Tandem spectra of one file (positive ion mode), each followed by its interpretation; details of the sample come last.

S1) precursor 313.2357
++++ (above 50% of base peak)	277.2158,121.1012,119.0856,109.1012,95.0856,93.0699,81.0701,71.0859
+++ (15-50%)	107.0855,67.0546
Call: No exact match. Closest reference: FA 18:3;O ([M+H]+ 295.2268), shifted by +18.0106 (+H2O). That gives C18H33O4+. The formula is firmer than the structure. Observed at 3.4 min.
Annotated peaks: 67.0546: C5H7+; 71.0859: C5H11+; 81.0701: C6H9+; 93.0699: C7H9+; 95.0856: C7H11+; 107.0855: C8H11+; 109.1012: C8H13+; 119.0856: C9H11+; 277.2158: C18H29O2+

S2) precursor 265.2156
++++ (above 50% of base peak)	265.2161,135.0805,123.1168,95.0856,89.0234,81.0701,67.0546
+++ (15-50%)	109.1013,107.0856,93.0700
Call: The ion is C17H29O2+. Confidence 1.00. Observed at 3.5 min.
Annotated peaks: 67.0546: C5H7+; 81.0701: C6H9+; 93.0700: C7H9+; 95.0856: C7H11+; 107.0856: C8H11+; 109.1013: C8H13+; 123.1168: C9H15+; 135.0805: C9H11O+; 265.2161: C17H29O2+ precursor

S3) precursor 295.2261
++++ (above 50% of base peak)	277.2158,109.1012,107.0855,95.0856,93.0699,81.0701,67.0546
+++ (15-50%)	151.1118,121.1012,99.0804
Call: The ion is C18H31O3+. Confidence 1.00. Observed at 3.3 min.
Annotated peaks: 67.0546: C5H7+; 81.0701: C6H9+; 93.0699: C7H9+; 95.0856: C7H11+; 99.0804: C6H11O+; 107.0855: C8H11+; 109.1012: C8H13+; 151.1118: C10H15O+; 277.2158: C18H29O2+

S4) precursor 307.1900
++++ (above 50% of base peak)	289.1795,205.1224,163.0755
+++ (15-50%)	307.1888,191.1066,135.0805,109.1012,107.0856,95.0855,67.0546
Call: The ion is C18H27O4+. Confidence 1.00. Observed at 3.4 min.
Annotated peaks: 67.0546: C5H7+; 95.0855: C7H11+; 107.0856: C8H11+; 109.1012: C8H13+; 135.0805: C9H11O+; 163.0755: C10H11O2+; 191.1066: C12H15O2+; 205.1224: C13H17O2+; 289.1795: C18H25O3+; 307.1888: C18H27O4+ precursor

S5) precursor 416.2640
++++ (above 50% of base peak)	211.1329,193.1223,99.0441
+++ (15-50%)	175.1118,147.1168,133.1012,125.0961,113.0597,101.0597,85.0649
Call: Ion C21H38NO7+, likely [M+NH4]+ of C21H34O7; structure open. Confidence 0.97. Observed at 3.3 min.
Annotated peaks: 85.0649: C5H9O+; 99.0441: C5H7O2+; 101.0597: C5H9O2+; 113.0597: C6H9O2+; 133.1012: C10H13+; 147.1168: C11H15+; 175.1118: C12H15O+; 193.1223: C12H17O2+; 211.1329: C12H19O3+

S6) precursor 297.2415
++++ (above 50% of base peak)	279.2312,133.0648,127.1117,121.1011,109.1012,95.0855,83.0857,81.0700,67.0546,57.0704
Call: The ion is C18H33O3+. Confidence 1.00. Observed at 3.5 min.
Annotated peaks: 57.0704: C4H9+; 67.0546: C5H7+; 81.0700: C6H9+; 83.0857: C6H11+; 95.0855: C7H11+; 109.1012: C8H13+; 127.1117: C8H15O+; 133.0648: C9H9O+; 279.2312: C18H31O2+

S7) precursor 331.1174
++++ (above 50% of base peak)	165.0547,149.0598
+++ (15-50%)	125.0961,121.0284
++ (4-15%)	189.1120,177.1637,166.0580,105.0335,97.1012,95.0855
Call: Ion C18H19O6+, likely [M+H]+ of C18H18O6; structure open. Confidence 0.97. Observed at 3.3 min.
Annotated peaks: 95.0855: C7H11+; 97.1012: C7H13+; 105.0335: C7H5O+; 121.0284: C7H5O2+; 149.0598: C9H9O2+; 165.0547: C9H9O3+
Ranked candidates for C18H18O6 [M+H]+: O=C(OCCOCCOC(=O)c1ccc(O)cc1)c1ccccc1 (in silico) (0.15); O=C(OCCOCCOC(=O)c1ccccc1O)c1ccccc1 (in silico) (0.03); none of these (0.82)

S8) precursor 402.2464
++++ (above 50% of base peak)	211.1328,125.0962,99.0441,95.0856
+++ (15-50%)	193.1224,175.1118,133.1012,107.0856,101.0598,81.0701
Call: The ion is C20H36NO7+. This ion alone may not settle the call. Confidence 0.91. Observed at 3.1 min.
Annotated peaks: 81.0701: C6H9+; 95.0856: C7H11+; 99.0441: C5H7O2+; 101.0598: C5H9O2+; 107.0856: C8H11+; 133.1012: C10H13+; 175.1118: C12H15O+; 193.1224: C12H17O2+; 211.1328: C12H19O3+

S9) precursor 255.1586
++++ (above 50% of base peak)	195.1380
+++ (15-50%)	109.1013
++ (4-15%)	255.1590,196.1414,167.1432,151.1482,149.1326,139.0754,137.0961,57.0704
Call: The ion is C14H23O4+. Confidence 0.99. Observed at 3.2 min.
Annotated peaks: 57.0704: C4H9+; 109.1013: C8H13+; 137.0961: C9H13O+; 139.0754: C8H11O2+; 149.1326: C11H17+; 151.1482: C11H19+; 167.1432: C11H19O+; 195.1380: C12H19O2+; 255.1590: C14H23O4+ precursor

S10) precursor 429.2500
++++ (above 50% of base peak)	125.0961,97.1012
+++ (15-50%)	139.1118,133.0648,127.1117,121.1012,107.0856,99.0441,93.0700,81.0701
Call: The ion is C22H37O8+. Confidence 0.98. Observed at 3.2 min.
Annotated peaks: 81.0701: C6H9+; 93.0700: C7H9+; 97.1012: C7H13+; 99.0441: C5H7O2+; 107.0856: C8H11+; 127.1117: C8H15O+; 133.0648: C9H9O+; 139.1118: C9H15O+

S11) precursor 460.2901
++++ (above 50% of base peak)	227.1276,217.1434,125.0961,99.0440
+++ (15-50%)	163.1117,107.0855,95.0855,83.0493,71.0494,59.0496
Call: Ion C23H42NO8+, likely [M+NH4]+ of C23H38O8; structure open. Confidence 0.97. Observed at 3.2 min.
Annotated peaks: 59.0496: C3H7O+; 71.0494: C4H7O+; 83.0493: C5H7O+; 95.0855: C7H11+; 99.0440: C5H7O2+; 107.0855: C8H11+; 163.1117: C11H15O+; 217.1434: C11H21O4+; 227.1276: C12H19O4+

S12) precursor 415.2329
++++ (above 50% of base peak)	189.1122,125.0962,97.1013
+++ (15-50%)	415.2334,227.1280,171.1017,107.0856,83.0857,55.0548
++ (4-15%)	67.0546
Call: The ion is C21H35O8+. Confidence 0.94. Observed at 3.1 min.
Annotated peaks: 55.0548: C4H7+; 67.0546: C5H7+; 83.0857: C6H11+; 97.1013: C7H13+; 107.0856: C8H11+; 171.1017: C9H15O3+; 189.1122: C9H17O4+; 227.1280: C12H19O4+; 415.2334: C21H35O8+ precursor

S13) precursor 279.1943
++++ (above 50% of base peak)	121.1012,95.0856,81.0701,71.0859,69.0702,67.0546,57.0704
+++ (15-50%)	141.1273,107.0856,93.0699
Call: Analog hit: FA 18:3;O | [M+H-H2O]+ | delta +1.9793 | +O -CH2. Ion formula C17H27O3+. Treat the relationship as a lead only. Observed at 3.6 min.
Annotated peaks: 57.0704: C4H9+; 67.0546: C5H7+; 69.0702: C5H9+; 71.0859: C5H11+; 81.0701: C6H9+; 93.0699: C7H9+; 95.0856: C7H11+; 107.0856: C8H11+

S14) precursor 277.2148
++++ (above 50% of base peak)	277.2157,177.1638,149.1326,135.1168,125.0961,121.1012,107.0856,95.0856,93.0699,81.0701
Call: The ion is C18H29O2+. Class: Prenol lipids. Confidence 1.00. Observed at 3.4 min.
Annotated peaks: 81.0701: C6H9+; 93.0699: C7H9+; 95.0856: C7H11+; 107.0856: C8H11+; 135.1168: C10H15+; 149.1326: C11H17+; 177.1638: C13H21+; 277.2157: C18H29O2+ precursor

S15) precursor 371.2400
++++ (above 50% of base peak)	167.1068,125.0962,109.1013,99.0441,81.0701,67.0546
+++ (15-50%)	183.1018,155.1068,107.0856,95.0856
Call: The ion is C20H35O6+. This ion alone may not settle the call. Confidence 0.95. Observed at 3.2 min.
Annotated peaks: 67.0546: C5H7+; 81.0701: C6H9+; 95.0856: C7H11+; 99.0441: C5H7O2+; 107.0856: C8H11+; 109.1013: C8H13+; 155.1068: C9H15O2+; 167.1068: C10H15O2+; 183.1018: C10H15O3+

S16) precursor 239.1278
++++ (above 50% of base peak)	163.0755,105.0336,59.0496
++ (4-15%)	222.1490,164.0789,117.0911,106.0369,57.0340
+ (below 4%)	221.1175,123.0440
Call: Ion C13H19O4+, likely [M+H]+ of C13H18O4; structure open. Confidence 0.98. Observed at 3.1 min.
Annotated peaks: 57.0340: C3H5O+; 59.0496: C3H7O+; 105.0336: C7H5O+; 117.0911: C6H13O2+; 163.0755: C10H11O2+
Ranked candidates for C13H18O4 [M+H]+: 1-(2-hydroxypropoxy)propan-2-yl benzoate, CC(O)COCC(C)OC(=O)c1ccccc1 (0.10); none of these (0.90)

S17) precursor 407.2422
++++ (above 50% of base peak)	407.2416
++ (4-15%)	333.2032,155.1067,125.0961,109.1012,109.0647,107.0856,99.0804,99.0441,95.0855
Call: Best ion formula, uncertain: C21H36NaO6+. This ion alone may not settle the call. Confidence 0.50. Observed at 3.3 min.
Annotated peaks: 95.0855: C7H11+; 99.0441: C5H7O2+; 99.0804: C6H11O+; 107.0856: C8H11+; 109.0647: C7H9O+; 109.1012: C8H13+; 155.1067: C9H15O2+; 407.2416: C21H36NaO6+ precursor

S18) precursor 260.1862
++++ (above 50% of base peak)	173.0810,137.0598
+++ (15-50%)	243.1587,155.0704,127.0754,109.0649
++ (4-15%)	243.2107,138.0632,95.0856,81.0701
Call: Ion C13H26NO4+, likely [M+NH4]+ of C13H22O4; structure open. Confidence 0.99. Observed at 3.5 min.
Annotated peaks: 81.0701: C6H9+; 95.0856: C7H11+; 109.0649: C7H9O+; 127.0754: C7H11O2+; 137.0598: C8H9O2+; 173.0810: C8H13O4+; 243.1587: C13H23O4+

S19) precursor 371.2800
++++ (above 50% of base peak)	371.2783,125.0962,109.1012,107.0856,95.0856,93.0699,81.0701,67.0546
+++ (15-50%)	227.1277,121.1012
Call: The ion is C21H39O5+. Confidence 0.99. Observed at 3.4 min.
Annotated peaks: 67.0546: C5H7+; 81.0701: C6H9+; 93.0699: C7H9+; 95.0856: C7H11+; 107.0856: C8H11+; 109.1012: C8H13+; 227.1277: C12H19O4+; 371.2783: C21H39O5+ precursor

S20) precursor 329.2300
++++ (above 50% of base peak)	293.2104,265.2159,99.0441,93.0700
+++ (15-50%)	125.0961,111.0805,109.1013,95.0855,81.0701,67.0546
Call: Ion C18H33O5+, likely [M+H]+ of C18H32O5; structure open. Confidence 0.91. Observed at 3.5 min.
Annotated peaks: 67.0546: C5H7+; 81.0701: C6H9+; 93.0700: C7H9+; 95.0855: C7H11+; 99.0441: C5H7O2+; 109.1013: C8H13+; 111.0805: C7H11O+; 265.2159: C17H29O2+; 293.2104: C18H29O3+

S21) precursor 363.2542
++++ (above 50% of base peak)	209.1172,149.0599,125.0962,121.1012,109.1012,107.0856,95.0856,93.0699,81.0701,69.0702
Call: The ion is C22H35O4+. Confidence 1.00. Observed at 3.4 min.
Annotated peaks: 69.0702: C5H9+; 81.0701: C6H9+; 93.0699: C7H9+; 95.0856: C7H11+; 107.0856: C8H11+; 109.1012: C8H13+; 149.0599: C9H9O2+; 209.1172: C12H17O3+

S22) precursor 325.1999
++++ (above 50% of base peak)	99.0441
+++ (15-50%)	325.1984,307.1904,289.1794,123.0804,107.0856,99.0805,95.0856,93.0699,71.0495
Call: The ion is C18H29O5+. Confidence 1.00. Observed at 3.2 min.
Annotated peaks: 71.0495: C4H7O+; 93.0699: C7H9+; 95.0856: C7H11+; 99.0441: C5H7O2+; 99.0805: C6H11O+; 107.0856: C8H11+; 289.1794: C18H25O3+; 307.1904: C18H27O4+; 325.1984: C18H29O5+ precursor

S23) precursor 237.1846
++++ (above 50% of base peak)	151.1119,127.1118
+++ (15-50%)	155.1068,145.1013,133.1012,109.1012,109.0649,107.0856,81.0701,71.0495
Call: The ion is C15H25O2+. Confidence 1.00. Observed at 3.4 min.
Annotated peaks: 71.0495: C4H7O+; 81.0701: C6H9+; 107.0856: C8H11+; 109.0649: C7H9O+; 109.1012: C8H13+; 127.1118: C8H15O+; 133.1012: C10H13+; 151.1119: C10H15O+; 155.1068: C9H15O2+

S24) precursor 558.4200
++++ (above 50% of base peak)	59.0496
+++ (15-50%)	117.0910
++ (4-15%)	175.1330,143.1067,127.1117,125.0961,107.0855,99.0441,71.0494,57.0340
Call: PPG (9), CC(O)COC(C)COC(C)COC(C)COC(C)COC(C)COC(C)COC(C)COC(C)CO; C27H56O10, [M+NH4]+. No standard was run. Confidence 0.91. Observed at 3.3 min.
Annotated peaks: 57.0340: C3H5O+; 59.0496: C3H7O+; 71.0494: C4H7O+; 99.0441: C5H7O2+; 107.0855: C8H11+; 117.0910: C6H13O2+; 127.1117: C8H15O+; 143.1067: C8H15O2+; 175.1330: C9H19O3+
Ranked candidates for C27H56O10 [M+NH4]+: PPG (9), CC(O)COC(C)COC(C)COC(C)COC(C)COC(C)COC(C)COC(C)COC(C)CO (0.91); none of these (0.09)

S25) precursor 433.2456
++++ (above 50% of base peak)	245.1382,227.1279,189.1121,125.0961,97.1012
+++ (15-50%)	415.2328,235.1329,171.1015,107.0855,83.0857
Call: Best ion formula, uncertain: C21H37O9+. Observed at 3.1 min.
Annotated peaks: 83.0857: C6H11+; 97.1012: C7H13+; 107.0855: C8H11+; 171.1015: C9H15O3+; 189.1121: C9H17O4+; 227.1279: C12H19O4+; 235.1329: C14H19O3+; 245.1382: C12H21O5+; 415.2328: C21H35O8+

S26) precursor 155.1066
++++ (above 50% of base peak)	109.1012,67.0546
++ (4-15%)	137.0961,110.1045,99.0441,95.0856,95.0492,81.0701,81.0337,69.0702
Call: The ion is C9H15O2+. Confidence 1.00. Observed at 3.2 min.
Annotated peaks: 67.0546: C5H7+; 69.0702: C5H9+; 81.0337: C5H5O+; 81.0701: C6H9+; 95.0492: C6H7O+; 95.0856: C7H11+; 99.0441: C5H7O2+; 109.1012: C8H13+; 137.0961: C9H13O+

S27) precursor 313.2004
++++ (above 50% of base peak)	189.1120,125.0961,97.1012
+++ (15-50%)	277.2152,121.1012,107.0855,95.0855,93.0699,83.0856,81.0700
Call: Best ion formula, uncertain: C17H29O5+. Confidence 0.88. Observed at 3.3 min.
Annotated peaks: 81.0700: C6H9+; 83.0856: C6H11+; 93.0699: C7H9+; 95.0855: C7H11+; 97.1012: C7H13+; 107.0855: C8H11+; 189.1120: C9H17O4+

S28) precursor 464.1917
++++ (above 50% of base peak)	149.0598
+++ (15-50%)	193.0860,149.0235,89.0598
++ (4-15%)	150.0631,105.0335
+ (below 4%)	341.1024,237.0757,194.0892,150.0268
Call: Ion C23H30NO9+, likely [M+NH4]+ of C23H26O9; structure open. Confidence 0.99. Observed at 3.3 min.
Annotated peaks: 89.0598: C4H9O2+; 105.0335: C7H5O+; 149.0235: C8H5O3+; 149.0598: C9H9O2+; 193.0860: C11H13O3+
Ranked candidates for C23H26O9 [M+NH4]+: O=C(OCCOCCOC(=O)c1ccccc1C(=O)OCCOCCO)c1ccccc1 (in silico) (0.23); none of these (0.77)

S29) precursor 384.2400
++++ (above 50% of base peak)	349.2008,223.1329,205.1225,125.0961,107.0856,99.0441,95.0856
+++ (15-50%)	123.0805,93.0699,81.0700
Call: Ion C20H34NO6+, likely [M+NH4]+ of C20H30O6; structure open. Confidence 0.93. Observed at 3.2 min.
Annotated peaks: 81.0700: C6H9+; 93.0699: C7H9+; 95.0856: C7H11+; 99.0441: C5H7O2+; 107.0856: C8H11+; 205.1225: C13H17O2+; 223.1329: C13H19O3+; 349.2008: C20H29O5+

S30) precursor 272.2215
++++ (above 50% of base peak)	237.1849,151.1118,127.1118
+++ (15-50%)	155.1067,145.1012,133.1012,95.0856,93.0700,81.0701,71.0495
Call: Ion C15H30NO3+, likely [M+NH4]+ of C15H26O3; structure open. Confidence 0.99. Observed at 3.5 min.
Annotated peaks: 71.0495: C4H7O+; 81.0701: C6H9+; 93.0700: C7H9+; 95.0856: C7H11+; 127.1118: C8H15O+; 133.1012: C10H13+; 145.1012: C11H13+; 155.1067: C9H15O2+; 237.1849: C15H25O2+

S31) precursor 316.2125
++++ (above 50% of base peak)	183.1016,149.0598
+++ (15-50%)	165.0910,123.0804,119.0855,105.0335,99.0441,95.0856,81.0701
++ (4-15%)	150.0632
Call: Ion C16H30NO5+, likely [M+NH4]+ of C16H26O5; structure open. Confidence 0.97. Observed at 3.4 min.
Annotated peaks: 81.0701: C6H9+; 95.0856: C7H11+; 99.0441: C5H7O2+; 105.0335: C7H5O+; 119.0855: C9H11+; 149.0598: C9H9O2+; 165.0910: C10H13O2+; 183.1016: C10H15O3+

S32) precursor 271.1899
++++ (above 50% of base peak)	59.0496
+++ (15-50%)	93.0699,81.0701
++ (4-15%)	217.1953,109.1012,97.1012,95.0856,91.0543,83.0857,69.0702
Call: Ion C15H27O4+, likely [M+H]+ of C15H26O4; structure open. Confidence 0.92. Observed at 3.2 min.
Annotated peaks: 59.0496: C3H7O+; 69.0702: C5H9+; 81.0701: C6H9+; 83.0857: C6H11+; 91.0543: C7H7+; 93.0699: C7H9+; 95.0856: C7H11+; 97.1012: C7H13+; 109.1012: C8H13+

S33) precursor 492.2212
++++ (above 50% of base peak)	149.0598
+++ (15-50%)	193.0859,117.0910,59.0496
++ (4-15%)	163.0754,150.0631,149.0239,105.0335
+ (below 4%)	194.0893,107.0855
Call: Ion C25H34NO9+, likely [M+NH4]+ of C25H30O9; structure open. Class: Benzene and substituted derivatives. Confidence 0.97. Observed at 3.6 min.
Annotated peaks: 59.0496: C3H7O+; 105.0335: C7H5O+; 117.0910: C6H13O2+; 149.0239: C8H5O3+; 149.0598: C9H9O2+; 163.0754: C10H11O2+; 193.0859: C11H13O3+

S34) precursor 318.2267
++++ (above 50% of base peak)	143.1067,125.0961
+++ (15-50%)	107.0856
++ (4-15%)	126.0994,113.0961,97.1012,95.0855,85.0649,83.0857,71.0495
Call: Ion C16H32NO5+, likely [M+NH4]+ of C16H28O5; structure open. Confidence 0.99. Observed at 3.4 min.
Annotated peaks: 71.0495: C4H7O+; 83.0857: C6H11+; 85.0649: C5H9O+; 95.0855: C7H11+; 97.1012: C7H13+; 107.0856: C8H11+; 113.0961: C7H13O+; 143.1067: C8H15O2+

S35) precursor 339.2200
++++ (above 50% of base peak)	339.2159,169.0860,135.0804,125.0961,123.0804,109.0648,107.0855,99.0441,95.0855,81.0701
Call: The ion is C19H31O5+. Confidence 1.00. Observed at 3.2 min.
Annotated peaks: 81.0701: C6H9+; 95.0855: C7H11+; 99.0441: C5H7O2+; 107.0855: C8H11+; 109.0648: C7H9O+; 135.0804: C9H11O+; 169.0860: C9H13O3+; 339.2159: C19H31O5+ precursor

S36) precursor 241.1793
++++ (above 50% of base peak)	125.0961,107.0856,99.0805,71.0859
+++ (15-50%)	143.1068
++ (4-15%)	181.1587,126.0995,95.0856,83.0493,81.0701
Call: Ion C14H25O3+, likely [M+H]+ of C14H24O3; structure open. Confidence 0.81. Observed at 3.3 min.
Annotated peaks: 71.0859: C5H11+; 81.0701: C6H9+; 83.0493: C5H7O+; 95.0856: C7H11+; 99.0805: C6H11O+; 107.0856: C8H11+; 143.1068: C8H15O2+; 181.1587: C12H21O+

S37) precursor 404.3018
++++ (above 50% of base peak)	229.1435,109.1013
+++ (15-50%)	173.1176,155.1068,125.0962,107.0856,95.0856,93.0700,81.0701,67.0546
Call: Ion C21H42NO6+, likely [M+NH4]+ of C21H38O6; structure open. Confidence 0.96. Observed at 3.6 min.
Annotated peaks: 67.0546: C5H7+; 81.0701: C6H9+; 93.0700: C7H9+; 95.0856: C7H11+; 107.0856: C8H11+; 109.1013: C8H13+; 155.1068: C9H15O2+; 173.1176: C9H17O3+; 229.1435: C12H21O4+

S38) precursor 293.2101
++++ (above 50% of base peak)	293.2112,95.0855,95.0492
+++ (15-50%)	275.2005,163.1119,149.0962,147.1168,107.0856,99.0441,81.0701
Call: Best ion formula, uncertain: C18H29O3+. Confidence 0.80. Observed at 3.1 min.
Annotated peaks: 81.0701: C6H9+; 95.0492: C6H7O+; 95.0855: C7H11+; 99.0441: C5H7O2+; 107.0856: C8H11+; 147.1168: C11H15+; 149.0962: C10H13O+; 163.1119: C11H15O+; 275.2005: C18H27O2+; 293.2112: C18H29O3+ precursor

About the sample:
Organism or sample type: Homo sapiens
Mass spectrometer: Q Exactive
Run details: material: arm skin swab; method: C18 reverse phase, positive ESI, Q Exactive; time: day 6; extract: ethanol-water (9:1)
Tags: SEED, untargeted metabolomics, fecal
